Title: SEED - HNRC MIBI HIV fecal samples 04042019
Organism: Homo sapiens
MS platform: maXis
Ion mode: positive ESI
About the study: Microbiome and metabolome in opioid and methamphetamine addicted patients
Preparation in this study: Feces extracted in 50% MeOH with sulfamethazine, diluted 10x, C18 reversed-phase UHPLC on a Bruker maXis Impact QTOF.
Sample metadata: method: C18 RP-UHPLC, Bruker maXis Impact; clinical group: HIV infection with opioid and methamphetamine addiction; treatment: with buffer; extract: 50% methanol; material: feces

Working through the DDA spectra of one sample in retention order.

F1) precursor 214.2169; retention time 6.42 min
strong (>30%): 214.2167 [C13H28NO+ (precursor)]
medium (5-30%): 102.0921 [C5H12NO+] 116.1072 [C6H14NO+ (C7H14 lost)]
weak (<5%): 86.0589 88.0754 [C4H10NO+] 130.1213 144.1378 [C8H18NO+ (C5H10 lost)] 196.2056 [C13H26N+ (H2O lost)]
Assignment: C13H28NO+; most likely C13H27NO as [M+H]+. No structure assigned. Likely class: Fatty Acyls. Estimated probability 0.99.
Chance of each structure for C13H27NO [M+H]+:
- N-methyldodecanamide, CCCCCCCCCCCC(=O)NC (0.13)
- Tridecanamide, CCCCCCCCCCCCC(N)=O (0.06)
- not listed (0.81)

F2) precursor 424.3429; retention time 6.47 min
strong (>30%): 85.0291 [C4H5O2+] 144.1014 [C7H14NO2+] 424.3420 [C25H46NO4+ (precursor)]
medium (5-30%): 83.0850 [C6H11+] 95.0854 [C7H11+] 97.1015 [C7H13+] 109.1018 [C8H13+] 135.1195 136.9258 154.9369 161.1326 [C12H17+] 305.1040 341.1344
Assignment: Ion formula C25H46NO4+; adduct and structure open. Estimated probability 1.00.

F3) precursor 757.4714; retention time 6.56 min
strong (>30%): 757.4719 [C38H70NaO13+ (precursor)]
weak (<5%): 133.0862 [C6H13O3+] 277.2172 [C18H29O2+] 754.5232
Assignment: C38H70NaO13+; most likely C38H70O13 as [M+Na]+. No structure assigned. Another ion of the same compound would help confirm this. Estimated probability 0.93.

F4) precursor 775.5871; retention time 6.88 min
strong (>30%): 399.2873 [C24H40NaO3+] 772.4908
medium (5-30%): 359.2939 [C24H39O2+] 400.2908 771.4904 773.4934
weak (<5%): 401.2924 415.2525 755.5311 756.5320
Assignment: Ion formula C48H80NaO6+; adduct and structure open. Estimated probability 1.00.

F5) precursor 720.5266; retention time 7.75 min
strong (>30%): 133.0865 177.1114 720.5302 [C38H74NO11+ (precursor)]
medium (5-30%): 89.0602 131.0695 [C6H11O3+] 147.0809 [C10H11O+] 165.0923 209.1177 [C12H17O3+] 221.1492 233.1901 [C16H25O+] 259.2035 265.1816 277.2164 [C18H29O2+] 289.2542 303.2328 [C20H31O2+] 333.2807 373.2106 [C18H31NO7+•] 535.3080 591.3755 [C30H55O11+] 647.4348 648.4389 703.4943
Assignment: C38H74NO11+; most likely C38H70O11 as [M+NH4]+. No structure assigned. Estimated probability 0.92.

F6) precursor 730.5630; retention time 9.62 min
strong (>30%): 337.2522 [C24H33O+] 412.2850 [C26H38NO3+]
medium (5-30%): 158.0822 [C7H12NO3+] 209.1329 [C16H17+] 213.1648 [C16H21+] 227.1429 [C16H19O+] 227.1809 319.2421 [C24H31+] 320.2462 338.2560 413.2892 414.2957 716.5264
weak (<5%): 159.1159 199.1485 [C15H19+] 228.1444 241.1574 241.1931 295.2389 355.2636 430.2963 [C26H40NO4+] 727.5272
Assignment: C44H76NO7+; most likely C44H75NO7 as [M+H]+. No structure assigned. Likely class: Steroids and steroid derivatives. Estimated probability 0.92.
Chance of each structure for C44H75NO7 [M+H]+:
- CCCCCCCCC=CCCCCCCCC(=O)OC1CCC2(C)C(C1)CC(O)C1C2CC(O)C2(C)C(C(C)CCC(=O)NCC(=O)O)CCC12 (in silico) (0.18)
- CCCCCCCCC=CCCCCCCCC(=O)OC1CC2C(C(O)CC3CC(O)CCC32C)C2CCC(C(C)CCC(=O)NCC(=O)O)C12C (in silico) (0.04)
- not listed (0.78)

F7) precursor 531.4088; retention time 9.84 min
strong (>30%): 105.0008 [C3H5O2S+]
medium (5-30%): 73.0297 85.1016 [C6H13+] 111.1181 123.0111 [C3H7O3S+] 169.1959 [C12H25+] 273.1897 291.2025 345.2081 529.5449
weak (<5%): 77.0061 89.0597 106.9955 121.0613 159.0138 184.8909 195.0320 [C6H11O5S+] 346.2065
Assignment: C30H59O5S+; most likely C30H58O5S as [M+H]+. No structure assigned. Likely class: Carboxylic acids and derivatives. Estimated probability 0.98.
Chance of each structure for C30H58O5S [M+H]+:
- Didodecyl 3,3'-sulphinylbispropionate, CCCCCCCCCCCCOC(=O)CC[S+]([O-])CCC(=O)OCCCCCCCCCCCC (0.44)
- CCCCCCCCCCCCOC(=O)CCSCCC(=O)OCCCCCCC(O)CCCCC (0.04)
- CCCCCCCCCCCCOC(=O)CCSCC(O)C(=O)OCCCCCCCCCCCC (0.03)
- CCCCCCCCCCCCOC(=O)CCSCCC(=O)OCCCCCCCCCCCCO (in silico) (0.03)
- not listed (0.46)

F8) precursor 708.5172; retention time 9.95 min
strong (>30%): 309.2573 [C23H33+] 337.2534 [C24H33O+] 355.2627 [C24H35O2+] 430.2958 [C26H40NO4+] 708.5173 [C42H71NNaO6+ (precursor)]
medium (5-30%): 125.0966 [C8H13O+] 145.1022 [C11H13+] 147.1179 [C11H15+] 149.1329 [C11H17+] 159.1164 [C12H15+] 161.1327 [C12H17+] 201.1645 [C15H21+] 215.1804 [C16H23+] 227.1425 [C16H19O+] 227.1806 [C17H23+] 245.1545 [C16H21O2+] 310.2616 319.2445 338.2557 356.2676 412.2840 431.2990
Assignment: C42H71NNaO6+; most likely C42H71NO6 as [M+Na]+. No structure assigned. Likely class: Steroids and steroid derivatives. Another ion of the same compound would help confirm this. Estimated probability 0.91.
